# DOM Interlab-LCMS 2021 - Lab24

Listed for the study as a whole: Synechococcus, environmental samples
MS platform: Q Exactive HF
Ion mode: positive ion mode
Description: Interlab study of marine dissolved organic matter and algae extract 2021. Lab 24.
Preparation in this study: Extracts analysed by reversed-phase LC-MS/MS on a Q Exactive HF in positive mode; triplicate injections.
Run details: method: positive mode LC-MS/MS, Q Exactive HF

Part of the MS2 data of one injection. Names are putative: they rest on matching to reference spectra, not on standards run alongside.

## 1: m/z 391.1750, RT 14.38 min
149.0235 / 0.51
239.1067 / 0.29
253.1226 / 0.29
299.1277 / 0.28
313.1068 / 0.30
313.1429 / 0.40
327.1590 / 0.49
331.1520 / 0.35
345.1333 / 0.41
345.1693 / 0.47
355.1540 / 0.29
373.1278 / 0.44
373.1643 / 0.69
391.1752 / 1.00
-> Composition C21H27O7+; not identified further.
Annotated peaks: 149.0235 = C8H5O3+; 239.1067 = C16H15O2+; 253.1226 = C17H17O2+; 299.1277 = C18H19O4+ (loss of C3H8O3); 313.1068 = C18H17O5+ (loss of C3H10O2); 313.1429 = C19H21O4+ (loss of C2H6O3); 327.1590 = C20H23O4+ (loss of CH2O2 + H2O); 345.1333 = C19H21O6+ (loss of C2H6O); 345.1693 = C20H25O5+ (loss of CH2O2); 355.1540 = C21H23O5+ (loss of 2 H2O); 373.1643 = C21H25O6+ (loss of H2O); 391.1752 = C21H27O7+ (precursor)

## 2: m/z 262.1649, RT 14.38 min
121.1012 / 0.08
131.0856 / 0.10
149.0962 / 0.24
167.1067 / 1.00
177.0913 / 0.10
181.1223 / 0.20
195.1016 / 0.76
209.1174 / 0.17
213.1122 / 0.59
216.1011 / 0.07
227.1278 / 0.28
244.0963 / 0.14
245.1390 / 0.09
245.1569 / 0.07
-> Likely formula C12H20O5 ([M+NH4]+, ion C12H24NO5+).
Annotated peaks: 121.1012 = C9H13+; 131.0856 = C10H11+; 149.0962 = C10H13O+; 167.1067 = C10H15O2+ (loss of C2H9NO3); 177.0913 = C11H13O2+ (loss of CH11NO3); 181.1223 = C11H17O2+ (loss of CH7NO3); 195.1016 = C11H15O3+ (loss of CH9NO2); 209.1174 = C12H17O3+ (loss of 2 H2O + NH3); 213.1122 = C11H17O4+ (loss of CH7NO); 227.1278 = C12H19O4+ (loss of H2O + NH3); 245.1390 = C12H21O5+ (loss of NH3)

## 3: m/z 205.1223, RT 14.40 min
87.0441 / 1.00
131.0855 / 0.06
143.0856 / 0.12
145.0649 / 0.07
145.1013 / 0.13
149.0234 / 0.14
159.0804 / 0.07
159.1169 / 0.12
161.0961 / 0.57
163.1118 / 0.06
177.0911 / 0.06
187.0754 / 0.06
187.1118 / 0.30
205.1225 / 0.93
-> Composition C13H17O2+; not identified further.
Annotated peaks: 87.0441 = C4H7O2+; 131.0855 = C10H11+ (loss of C3H6O2); 143.0856 = C11H11+ (loss of C2H6O2); 145.0649 = C10H9O+ (loss of C3H8O); 145.1013 = C11H13+ (loss of C2H4O2); 159.0804 = C11H11O+ (loss of C2H6O); 159.1169 = C12H15+ (loss of CH2O2); 161.0961 = C11H13O+ (loss of C2H4O); 163.1118 = C11H15O+ (loss of C2H2O); 177.0911 = C11H13O2+ (loss of C2H4); 187.1118 = C13H15O+ (loss of H2O); 205.1225 = C13H17O2+ (precursor)

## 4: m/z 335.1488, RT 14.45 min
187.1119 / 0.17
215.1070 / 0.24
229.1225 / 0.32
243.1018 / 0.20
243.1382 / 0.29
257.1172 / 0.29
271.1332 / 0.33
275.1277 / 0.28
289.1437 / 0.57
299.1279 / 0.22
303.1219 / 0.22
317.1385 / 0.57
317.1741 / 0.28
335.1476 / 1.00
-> Composition C18H23O6+; not identified further.
Annotated peaks: 187.1119 = C13H15O+; 215.1070 = C14H15O2+; 229.1225 = C15H17O2+; 243.1018 = C15H15O3+ (loss of C3H8O3); 243.1382 = C16H19O2+ (loss of C2H4O4); 257.1172 = C16H17O3+ (loss of C2H6O3); 271.1332 = C17H19O3+ (loss of CH2O2 + H2O); 275.1277 = C16H19O4+ (loss of C2H4O2); 289.1437 = C17H21O4+ (loss of CH2O2); 299.1279 = C18H19O4+ (loss of 2 H2O); 317.1385 = C18H21O5+ (loss of H2O); 335.1476 = C18H23O6+ (precursor)

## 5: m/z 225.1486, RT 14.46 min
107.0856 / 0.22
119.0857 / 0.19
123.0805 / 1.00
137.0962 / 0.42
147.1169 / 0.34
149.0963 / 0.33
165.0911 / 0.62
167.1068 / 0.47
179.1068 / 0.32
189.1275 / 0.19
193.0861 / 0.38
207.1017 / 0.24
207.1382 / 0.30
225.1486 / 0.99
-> Composition C13H21O3+; not identified further.
Annotated peaks: 107.0856 = C8H11+; 119.0857 = C9H11+; 123.0805 = C8H11O+; 137.0962 = C9H13O+ (loss of C4H8O2); 147.1169 = C11H15+ (loss of C2H6O3); 149.0963 = C10H13O+ (loss of C3H8O2); 165.0911 = C10H13O2+ (loss of C3H8O); 167.1068 = C10H15O2+ (loss of C3H6O); 179.1068 = C11H15O2+ (loss of C2H6O); 189.1275 = C13H17O+ (loss of 2 H2O); 207.1382 = C13H19O2+ (loss of H2O); 225.1486 = C13H21O3+ (precursor)

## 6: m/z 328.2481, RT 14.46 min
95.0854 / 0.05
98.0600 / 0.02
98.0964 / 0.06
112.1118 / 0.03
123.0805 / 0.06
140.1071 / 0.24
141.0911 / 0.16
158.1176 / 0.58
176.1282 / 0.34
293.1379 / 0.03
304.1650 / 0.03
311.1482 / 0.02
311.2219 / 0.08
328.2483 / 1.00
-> C18H33NO4, [M+H]+: CC(C)CC1NC(=O)CCCCCCCC(C)OC(=O)CC1O or an isomer (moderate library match).
Annotated peaks: 112.1118 = C7H14N+; 123.0805 = C8H11O+; 140.1071 = C8H14NO+; 158.1176 = C8H16NO2+; 176.1282 = C8H18NO3+; 328.2483 = C18H34NO4+ (precursor)

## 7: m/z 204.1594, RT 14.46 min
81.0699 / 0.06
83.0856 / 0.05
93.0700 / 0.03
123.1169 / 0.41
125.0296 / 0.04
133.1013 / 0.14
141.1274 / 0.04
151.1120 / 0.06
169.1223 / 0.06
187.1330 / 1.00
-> Composition C10H22NO3+; not identified further.
Annotated peaks: 81.0699 = C6H9+; 83.0856 = C6H11+; 123.1169 = C9H15+ (loss of CH7NO3); 133.1013 = C10H13+ (loss of H9NO3); 141.1274 = C9H17O+ (loss of CH5NO2); 151.1120 = C10H15O+ (loss of 2 H2O + NH3); 169.1223 = C10H17O2+ (loss of H2O + NH3); 187.1330 = C10H19O3+ (loss of NH3)

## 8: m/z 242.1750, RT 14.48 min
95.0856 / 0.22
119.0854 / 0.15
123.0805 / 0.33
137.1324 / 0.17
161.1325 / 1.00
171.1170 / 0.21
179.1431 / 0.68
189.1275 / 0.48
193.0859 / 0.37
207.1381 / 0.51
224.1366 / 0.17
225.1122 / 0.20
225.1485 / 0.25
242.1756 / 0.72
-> Composition C13H24NO3+; not identified further.
Annotated peaks: 95.0856 = C7H11+; 119.0854 = C9H11+; 123.0805 = C8H11O+; 137.1324 = C10H17+; 161.1325 = C12H17+ (loss of CH7NO3); 171.1170 = C13H15+ (loss of H9NO3); 179.1431 = C12H19O+ (loss of CH5NO2); 189.1275 = C13H17O+ (loss of 2 H2O + NH3); 207.1381 = C13H19O2+ (loss of H2O + NH3); 225.1485 = C13H21O3+ (loss of NH3); 242.1756 = C13H24NO3+ (precursor)

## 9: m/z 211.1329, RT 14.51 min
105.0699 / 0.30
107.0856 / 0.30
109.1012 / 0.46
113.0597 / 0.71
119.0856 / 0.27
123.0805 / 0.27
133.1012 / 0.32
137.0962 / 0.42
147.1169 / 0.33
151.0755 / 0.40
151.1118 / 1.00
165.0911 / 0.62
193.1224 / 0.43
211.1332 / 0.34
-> Composition C12H19O3+; not identified further.
Annotated peaks: 105.0699 = C8H9+; 107.0856 = C8H11+; 109.1012 = C8H13+; 113.0597 = C6H9O2+ (loss of C6H10O); 119.0856 = C9H11+ (loss of C3H8O3); 123.0805 = C8H11O+ (loss of C4H8O2); 133.1012 = C10H13+ (loss of C2H6O3); 137.0962 = C9H13O+ (loss of C3H6O2); 147.1169 = C11H15+ (loss of CH2O2 + H2O); 151.0755 = C9H11O2+ (loss of C3H8O); 151.1118 = C10H15O+ (loss of C2H4O2); 165.0911 = C10H13O2+ (loss of C2H6O); 193.1224 = C12H17O2+ (loss of H2O); 211.1332 = C12H19O3+ (precursor)

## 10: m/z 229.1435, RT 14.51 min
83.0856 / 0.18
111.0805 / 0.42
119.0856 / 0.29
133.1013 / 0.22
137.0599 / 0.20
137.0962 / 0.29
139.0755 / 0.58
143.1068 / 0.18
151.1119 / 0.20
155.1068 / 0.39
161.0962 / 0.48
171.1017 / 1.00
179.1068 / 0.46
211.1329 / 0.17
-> Composition C12H21O4+; not identified further.
Annotated peaks: 83.0856 = C6H11+; 111.0805 = C7H11O+; 119.0856 = C9H11+; 133.1013 = C10H13+ (loss of C2H8O4); 137.0962 = C9H13O+ (loss of C3H8O3); 139.0755 = C8H11O2+ (loss of C4H10O2); 143.1068 = C8H15O2+ (loss of C4H6O2); 151.1119 = C10H15O+ (loss of C2H6O3); 155.1068 = C9H15O2+ (loss of C3H6O2); 161.0962 = C11H13O+ (loss of CH8O3); 171.1017 = C9H15O3+ (loss of C3H6O); 179.1068 = C11H15O2+ (loss of CH6O2); 211.1329 = C12H19O3+ (loss of H2O)

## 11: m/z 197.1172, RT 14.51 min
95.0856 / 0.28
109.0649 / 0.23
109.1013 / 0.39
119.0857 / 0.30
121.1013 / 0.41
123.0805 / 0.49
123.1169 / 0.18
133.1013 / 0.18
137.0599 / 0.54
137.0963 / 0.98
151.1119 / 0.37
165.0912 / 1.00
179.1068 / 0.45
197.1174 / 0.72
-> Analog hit: Methyl jasmonate | CCC=CCC1C(=O)CCC1CC(=O)OC | [M+H]+ | delta -28.0313 | -C2H4. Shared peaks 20, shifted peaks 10. Likely C11H16O3, observed as [M+H]+. The scaffold is a hypothesis.
Annotated peaks: 95.0856 = C7H11+; 109.0649 = C7H9O+ (loss of C4H8O2); 109.1013 = C8H13+ (loss of C3H4O3); 119.0857 = C9H11+ (loss of C2H6O3); 121.1013 = C9H13+ (loss of C2H4O3); 123.0805 = C8H11O+ (loss of C3H6O2); 123.1169 = C9H15+ (loss of C2H2O3); 133.1013 = C10H13+ (loss of CH2O2 + H2O); 137.0599 = C8H9O2+ (loss of C3H8O); 137.0963 = C9H13O+ (loss of C2H4O2); 151.1119 = C10H15O+ (loss of CH2O2); 165.0912 = C10H13O2+ (loss of CH4O); 179.1068 = C11H15O2+ (loss of H2O); 197.1174 = C11H17O3+ (precursor)

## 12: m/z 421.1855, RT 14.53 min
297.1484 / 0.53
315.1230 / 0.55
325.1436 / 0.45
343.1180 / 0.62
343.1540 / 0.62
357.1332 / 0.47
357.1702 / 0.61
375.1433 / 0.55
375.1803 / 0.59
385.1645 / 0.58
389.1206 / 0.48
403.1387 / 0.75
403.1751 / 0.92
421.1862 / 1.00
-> Likely formula C22H28O8 ([M+H]+, ion C22H29O8+).
Annotated peaks: 297.1484 = C19H21O3+; 315.1230 = C18H19O5+; 325.1436 = C20H21O4+ (loss of C2H8O4); 343.1180 = C19H19O6+ (loss of C3H10O2); 343.1540 = C20H23O5+ (loss of C2H6O3); 357.1332 = C20H21O6+ (loss of C2H8O2); 357.1702 = C21H25O5+ (loss of CH2O2 + H2O); 375.1433 = C20H23O7+ (loss of C2H6O); 375.1803 = C21H27O6+ (loss of CH2O2); 385.1645 = C22H25O6+ (loss of 2 H2O); 403.1751 = C22H27O7+ (loss of H2O); 421.1862 = C22H29O8+ (precursor)

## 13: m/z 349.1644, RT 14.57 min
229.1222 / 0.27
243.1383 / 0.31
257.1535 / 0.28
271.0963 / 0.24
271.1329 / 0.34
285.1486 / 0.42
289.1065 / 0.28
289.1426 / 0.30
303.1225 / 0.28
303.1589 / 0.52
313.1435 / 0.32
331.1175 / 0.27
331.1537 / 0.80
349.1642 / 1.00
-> Likely formula C19H24O6 ([M+H]+, ion C19H25O6+).
Annotated peaks: 229.1222 = C15H17O2+; 243.1383 = C16H19O2+; 257.1535 = C17H21O2+ (loss of C2H4O4); 271.0963 = C16H15O4+ (loss of C3H10O2); 271.1329 = C17H19O3+ (loss of C2H6O3); 285.1486 = C18H21O3+ (loss of CH2O2 + H2O); 289.1065 = C16H17O5+ (loss of C3H8O); 303.1225 = C17H19O5+ (loss of C2H6O); 303.1589 = C18H23O4+ (loss of CH2O2); 313.1435 = C19H21O4+ (loss of 2 H2O); 331.1537 = C19H23O5+ (loss of H2O); 349.1642 = C19H25O6+ (precursor)

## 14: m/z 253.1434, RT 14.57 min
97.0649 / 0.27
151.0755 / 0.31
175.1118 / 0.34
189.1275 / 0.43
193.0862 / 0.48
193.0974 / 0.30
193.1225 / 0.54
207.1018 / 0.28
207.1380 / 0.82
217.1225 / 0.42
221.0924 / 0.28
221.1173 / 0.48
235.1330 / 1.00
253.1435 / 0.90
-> Likely formula C14H20O4 ([M+H]+, ion C14H21O4+).
Annotated peaks: 97.0649 = C6H9O+; 151.0755 = C9H11O2+; 175.1118 = C12H15O+ (loss of C2H6O3); 189.1275 = C13H17O+ (loss of CH2O2 + H2O); 193.0862 = C11H13O3+ (loss of C3H8O); 193.1225 = C12H17O2+ (loss of C2H4O2); 207.1018 = C12H15O3+ (loss of C2H6O); 207.1380 = C13H19O2+ (loss of CH2O2); 217.1225 = C14H17O2+ (loss of 2 H2O); 221.1173 = C13H17O3+ (loss of CH4O); 235.1330 = C14H19O3+ (loss of H2O); 253.1435 = C14H21O4+ (precursor)

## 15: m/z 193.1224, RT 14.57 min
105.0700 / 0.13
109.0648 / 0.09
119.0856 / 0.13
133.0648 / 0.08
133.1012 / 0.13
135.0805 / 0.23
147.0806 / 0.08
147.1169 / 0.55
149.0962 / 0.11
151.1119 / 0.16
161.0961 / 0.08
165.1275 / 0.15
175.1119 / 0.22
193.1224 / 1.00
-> Composition C12H17O2+; not identified further. Co-elutes with 9, which gives this ion as a fragment: possibly formed in the source.
Annotated peaks: 105.0700 = C8H9+ (loss of C4H8O2); 109.0648 = C7H9O+ (loss of C5H8O); 119.0856 = C9H11+ (loss of C3H6O2); 133.0648 = C9H9O+ (loss of C3H8O); 133.1012 = C10H13+ (loss of C2H4O2); 135.0805 = C9H11O+ (loss of C3H6O); 147.0806 = C10H11O+ (loss of C2H6O); 147.1169 = C11H15+ (loss of CH2O2); 149.0962 = C10H13O+ (loss of C2H4O); 151.1119 = C10H15O+ (loss of C2H2O); 161.0961 = C11H13O+ (loss of CH4O); 165.1275 = C11H17O+ (loss of CO); 175.1119 = C12H15O+ (loss of H2O); 193.1224 = C12H17O2+ (precursor)

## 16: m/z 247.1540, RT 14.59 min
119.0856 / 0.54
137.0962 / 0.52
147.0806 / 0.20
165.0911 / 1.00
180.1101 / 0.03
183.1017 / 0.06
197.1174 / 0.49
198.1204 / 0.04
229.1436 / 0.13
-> Likely formula C12H22O5 ([M+H]+, ion C12H23O5+).
Annotated peaks: 119.0856 = C9H11+; 137.0962 = C9H13O+; 147.0806 = C10H11O+; 165.0911 = C10H13O2+ (loss of C2H10O3); 183.1017 = C10H15O3+ (loss of C2H8O2); 197.1174 = C11H17O3+ (loss of CH6O2); 229.1436 = C12H21O4+ (loss of H2O)

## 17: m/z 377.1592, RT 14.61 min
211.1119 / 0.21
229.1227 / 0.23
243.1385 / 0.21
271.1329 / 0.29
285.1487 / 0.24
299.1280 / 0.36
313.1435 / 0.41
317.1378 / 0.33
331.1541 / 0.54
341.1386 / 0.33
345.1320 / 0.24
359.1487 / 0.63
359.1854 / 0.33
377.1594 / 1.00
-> Composition C20H25O7+; not identified further.
Annotated peaks: 211.1119 = C15H15O+; 229.1227 = C15H17O2+; 243.1385 = C16H19O2+; 271.1329 = C17H19O3+; 285.1487 = C18H21O3+ (loss of C2H4O4); 299.1280 = C18H19O4+ (loss of C2H6O3); 313.1435 = C19H21O4+ (loss of CH2O2 + H2O); 317.1378 = C18H21O5+ (loss of C2H4O2); 331.1541 = C19H23O5+ (loss of CH2O2); 341.1386 = C20H21O5+ (loss of 2 H2O); 359.1487 = C20H23O6+ (loss of H2O); 377.1594 = C20H25O7+ (precursor)

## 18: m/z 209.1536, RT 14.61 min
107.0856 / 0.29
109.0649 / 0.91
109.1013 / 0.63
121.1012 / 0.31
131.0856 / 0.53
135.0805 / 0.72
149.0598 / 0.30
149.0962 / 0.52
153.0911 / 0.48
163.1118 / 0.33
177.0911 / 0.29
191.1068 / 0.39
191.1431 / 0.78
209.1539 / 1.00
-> Composition C13H21O2+; not identified further.
Annotated peaks: 107.0856 = C8H11+; 109.0649 = C7H9O+; 109.1013 = C8H13+; 121.1012 = C9H13+ (loss of C4H8O2); 131.0856 = C10H11+ (loss of C3H10O2); 135.0805 = C9H11O+ (loss of C4H10O); 149.0962 = C10H13O+ (loss of C3H8O); 153.0911 = C9H13O2+ (loss of C4H8); 163.1118 = C11H15O+ (loss of C2H6O); 191.1431 = C13H19O+ (loss of H2O); 209.1539 = C13H21O2+ (precursor)

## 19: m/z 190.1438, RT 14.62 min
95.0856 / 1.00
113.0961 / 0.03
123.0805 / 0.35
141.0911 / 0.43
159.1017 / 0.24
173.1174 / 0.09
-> Composition C9H20NO3+; not identified further.
Annotated peaks: 95.0856 = C7H11+ (loss of C2H9NO3); 123.0805 = C8H11O+ (loss of CH9NO2); 141.0911 = C8H13O2+ (loss of CH7NO); 159.1017 = C8H15O3+ (loss of CH5N); 173.1174 = C9H17O3+ (loss of NH3)

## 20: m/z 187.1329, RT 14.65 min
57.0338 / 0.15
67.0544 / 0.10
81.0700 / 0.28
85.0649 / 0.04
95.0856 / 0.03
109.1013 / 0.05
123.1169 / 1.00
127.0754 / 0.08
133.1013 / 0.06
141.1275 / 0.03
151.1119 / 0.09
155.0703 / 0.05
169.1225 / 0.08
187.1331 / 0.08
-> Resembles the [M+H]+ spectrum of 3-hydroxy-8-undecenoic acid (CCC=CCCCCC(O)CC(=O)O, m/z 201.1485); the precursor differs by -CH2. (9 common, 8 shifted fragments) Formula C10H18O3, [M+H]+. Treat the relationship as a lead only.
Annotated peaks: 57.0338 = C3H5O+; 67.0544 = C5H7+; 81.0700 = C6H9+; 85.0649 = C5H9O+; 95.0856 = C7H11+ (loss of C3H8O3); 109.1013 = C8H13+ (loss of C2H6O3); 123.1169 = C9H15+ (loss of CH2O2 + H2O); 127.0754 = C7H11O2+ (loss of C3H8O); 133.1013 = C10H13+ (loss of 3 H2O); 141.1275 = C9H17O+ (loss of CH2O2); 151.1119 = C10H15O+ (loss of 2 H2O); 169.1225 = C10H17O2+ (loss of H2O); 187.1331 = C10H19O3+ (precursor)

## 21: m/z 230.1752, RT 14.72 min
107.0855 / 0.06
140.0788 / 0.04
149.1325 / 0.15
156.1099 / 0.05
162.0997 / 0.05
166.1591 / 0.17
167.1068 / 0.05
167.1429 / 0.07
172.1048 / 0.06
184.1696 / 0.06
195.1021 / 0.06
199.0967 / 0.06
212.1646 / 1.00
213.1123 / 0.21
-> Likely formula C12H23NO3 ([M+H]+, ion C12H24NO3+). Class: Fatty Acyls.
Chance of each structure for C12H23NO3 [M+H]+: 12-amino-12-oxododecanoic acid, NC(=O)CCCCCCCCCCC(=O)O (in silico) 0.21; not listed 0.79
Annotated peaks: 107.0855 = C8H11+; 149.1325 = C11H17+ (loss of CH7NO3); 166.1591 = C11H20N+ (loss of CH2O2 + H2O); 167.1068 = C10H15O2+ (loss of C2H9NO); 167.1429 = C11H19O+ (loss of CH5NO2); 184.1696 = C11H22NO+ (loss of CH2O2); 212.1646 = C12H22NO2+ (loss of H2O)

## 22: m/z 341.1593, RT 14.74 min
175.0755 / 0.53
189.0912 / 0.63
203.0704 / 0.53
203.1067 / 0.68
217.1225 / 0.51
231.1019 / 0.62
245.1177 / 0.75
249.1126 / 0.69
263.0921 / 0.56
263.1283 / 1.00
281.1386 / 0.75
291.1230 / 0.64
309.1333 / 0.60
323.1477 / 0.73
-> Likely formula C17H24O7 ([M+H]+, ion C17H25O7+).
Annotated peaks: 175.0755 = C11H11O2+; 189.0912 = C12H13O2+; 203.1067 = C13H15O2+; 217.1225 = C14H17O2+; 231.1019 = C14H15O3+; 245.1177 = C15H17O3+ (loss of C2H8O4); 249.1126 = C14H17O4+ (loss of C3H8O3); 263.0921 = C14H15O5+ (loss of C3H10O2); 263.1283 = C15H19O4+ (loss of C2H6O3); 281.1386 = C15H21O5+ (loss of C2H4O2); 291.1230 = C16H19O5+ (loss of CH6O2); 309.1333 = C16H21O6+ (loss of CH4O)

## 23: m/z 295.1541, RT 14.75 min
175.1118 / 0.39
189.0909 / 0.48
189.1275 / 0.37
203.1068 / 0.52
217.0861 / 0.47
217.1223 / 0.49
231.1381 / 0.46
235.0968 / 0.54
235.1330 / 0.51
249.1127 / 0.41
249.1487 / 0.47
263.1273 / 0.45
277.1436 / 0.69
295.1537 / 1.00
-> Composition C16H23O5+; not identified further.
Annotated peaks: 175.1118 = C12H15O+; 189.0909 = C12H13O2+; 189.1275 = C13H17O+; 203.1068 = C13H15O2+ (loss of C3H8O3); 217.0861 = C13H13O3+ (loss of C3H10O2); 217.1223 = C14H17O2+ (loss of C2H6O3); 231.1381 = C15H19O2+ (loss of CH2O2 + H2O); 235.0968 = C13H15O4+ (loss of C3H8O); 235.1330 = C14H19O3+ (loss of C2H4O2); 249.1127 = C14H17O4+ (loss of C2H6O); 249.1487 = C15H21O3+ (loss of CH2O2); 263.1273 = C15H19O4+ (loss of CH4O); 277.1436 = C16H21O4+ (loss of H2O); 295.1537 = C16H23O5+ (precursor)

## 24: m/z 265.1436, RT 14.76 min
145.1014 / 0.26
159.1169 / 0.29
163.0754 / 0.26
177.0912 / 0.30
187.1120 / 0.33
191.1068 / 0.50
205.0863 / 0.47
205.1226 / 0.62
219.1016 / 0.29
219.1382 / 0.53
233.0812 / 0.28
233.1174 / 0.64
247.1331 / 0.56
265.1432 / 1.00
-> Composition C15H21O4+; not identified further. This ion alone may not settle the call.
Annotated peaks: 145.1014 = C11H13+; 159.1169 = C12H15+; 163.0754 = C10H11O2+; 177.0912 = C11H13O2+ (loss of C4H8O2); 187.1120 = C13H15O+ (loss of C2H6O3); 191.1068 = C12H15O2+ (loss of C3H6O2); 205.0863 = C12H13O3+ (loss of C3H8O); 205.1226 = C13H17O2+ (loss of C2H4O2); 219.1016 = C13H15O3+ (loss of C2H6O); 219.1382 = C14H19O2+ (loss of CH2O2); 233.1174 = C14H17O3+ (loss of CH4O); 247.1331 = C15H19O3+ (loss of H2O); 265.1432 = C15H21O4+ (precursor)

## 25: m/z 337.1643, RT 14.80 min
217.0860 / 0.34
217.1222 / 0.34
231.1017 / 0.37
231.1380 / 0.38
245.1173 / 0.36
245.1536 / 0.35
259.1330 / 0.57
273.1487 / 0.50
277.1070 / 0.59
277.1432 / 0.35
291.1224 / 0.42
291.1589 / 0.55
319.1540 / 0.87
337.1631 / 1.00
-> Likely formula C18H24O6 ([M+H]+, ion C18H25O6+).
Annotated peaks: 217.0860 = C13H13O3+; 217.1222 = C14H17O2+; 231.1017 = C14H15O3+; 231.1380 = C15H19O2+; 245.1173 = C15H17O3+ (loss of C3H8O3); 245.1536 = C16H21O2+ (loss of C2H4O4); 259.1330 = C16H19O3+ (loss of C2H6O3); 273.1487 = C17H21O3+ (loss of CH2O2 + H2O); 277.1070 = C15H17O5+ (loss of C3H8O); 277.1432 = C16H21O4+ (loss of C2H4O2); 291.1224 = C16H19O5+ (loss of C2H6O); 291.1589 = C17H23O4+ (loss of CH2O2); 319.1540 = C18H23O5+ (loss of H2O); 337.1631 = C18H25O6+ (precursor)

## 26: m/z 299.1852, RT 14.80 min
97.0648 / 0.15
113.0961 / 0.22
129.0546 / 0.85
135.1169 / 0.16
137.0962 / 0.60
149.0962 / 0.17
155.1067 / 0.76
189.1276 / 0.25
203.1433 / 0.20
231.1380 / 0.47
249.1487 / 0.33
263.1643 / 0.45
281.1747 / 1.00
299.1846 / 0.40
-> Composition C16H27O5+; not identified further.
Annotated peaks: 97.0648 = C6H9O+; 113.0961 = C7H13O+; 129.0546 = C6H9O3+; 135.1169 = C10H15+; 137.0962 = C9H13O+; 149.0962 = C10H13O+; 155.1067 = C9H15O2+; 189.1276 = C13H17O+; 203.1433 = C14H19O+ (loss of C2H8O4); 231.1380 = C15H19O2+ (loss of CH8O3); 249.1487 = C15H21O3+ (loss of CH6O2); 263.1643 = C16H23O3+ (loss of 2 H2O); 281.1747 = C16H25O4+ (loss of H2O); 299.1846 = C16H27O5+ (precursor)

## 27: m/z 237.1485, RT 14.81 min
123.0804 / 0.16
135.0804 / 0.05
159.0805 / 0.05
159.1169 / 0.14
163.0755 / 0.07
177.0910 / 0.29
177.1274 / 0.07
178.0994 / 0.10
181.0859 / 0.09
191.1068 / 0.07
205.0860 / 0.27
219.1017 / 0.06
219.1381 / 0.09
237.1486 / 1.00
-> Composition C14H21O3+; not identified further.
Annotated peaks: 123.0804 = C8H11O+; 135.0804 = C9H11O+; 159.0805 = C11H11O+ (loss of C3H10O2); 159.1169 = C12H15+ (loss of C2H6O3); 163.0755 = C10H11O2+ (loss of C4H10O); 177.0910 = C11H13O2+ (loss of C3H8O); 177.1274 = C12H17O+ (loss of C2H4O2); 178.0994 = C11H14O2+•; 181.0859 = C10H13O3+ (loss of C4H8); 191.1068 = C12H15O2+ (loss of C2H6O); 219.1381 = C14H19O2+ (loss of H2O); 237.1486 = C14H21O3+ (precursor)

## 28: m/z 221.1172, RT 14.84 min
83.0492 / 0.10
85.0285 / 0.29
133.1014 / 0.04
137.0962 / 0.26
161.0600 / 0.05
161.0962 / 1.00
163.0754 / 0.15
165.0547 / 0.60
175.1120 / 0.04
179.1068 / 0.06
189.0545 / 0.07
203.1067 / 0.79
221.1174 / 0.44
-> Composition C13H17O3+; not identified further.
Annotated peaks: 83.0492 = C5H7O+; 85.0285 = C4H5O2+; 133.1014 = C10H13+ (loss of C3H4O3); 137.0962 = C9H13O+ (loss of C4H4O2); 161.0600 = C10H9O2+ (loss of C3H8O); 161.0962 = C11H13O+ (loss of C2H4O2); 163.0754 = C10H11O2+ (loss of C3H6O); 165.0547 = C9H9O3+ (loss of C4H8); 179.1068 = C11H15O2+ (loss of C2H2O); 203.1067 = C13H15O2+ (loss of H2O); 221.1174 = C13H17O3+ (precursor)

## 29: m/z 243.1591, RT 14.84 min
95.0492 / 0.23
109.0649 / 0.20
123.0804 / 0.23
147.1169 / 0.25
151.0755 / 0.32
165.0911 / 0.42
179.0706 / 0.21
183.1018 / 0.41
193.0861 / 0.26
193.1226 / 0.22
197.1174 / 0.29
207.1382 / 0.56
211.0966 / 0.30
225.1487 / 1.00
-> Likely formula C13H22O4 ([M+H]+, ion C13H23O4+).
Annotated peaks: 95.0492 = C6H7O+; 109.0649 = C7H9O+; 123.0804 = C8H11O+; 147.1169 = C11H15+ (loss of C2H8O4); 165.0911 = C10H13O2+ (loss of C3H10O2); 183.1018 = C10H15O3+ (loss of C3H8O); 193.1226 = C12H17O2+ (loss of CH6O2); 197.1174 = C11H17O3+ (loss of C2H6O); 207.1382 = C13H19O2+ (loss of 2 H2O); 225.1487 = C13H21O3+ (loss of H2O)

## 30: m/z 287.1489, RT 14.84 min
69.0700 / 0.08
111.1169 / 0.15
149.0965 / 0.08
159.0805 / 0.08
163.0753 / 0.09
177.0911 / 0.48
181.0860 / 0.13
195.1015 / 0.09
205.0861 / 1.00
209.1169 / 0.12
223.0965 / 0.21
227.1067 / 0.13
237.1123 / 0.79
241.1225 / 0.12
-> Likely formula C14H22O6 ([M+H]+, ion C14H23O6+).
Annotated peaks: 69.0700 = C5H9+; 111.1169 = C8H15+; 149.0965 = C10H13O+; 159.0805 = C11H11O+; 177.0911 = C11H13O2+; 181.0860 = C10H13O3+; 195.1015 = C11H15O3+ (loss of C3H8O3); 205.0861 = C12H13O3+ (loss of C2H10O3); 209.1169 = C12H17O3+ (loss of C2H6O3); 223.0965 = C12H15O4+ (loss of C2H8O2); 237.1123 = C13H17O4+ (loss of CH6O2)
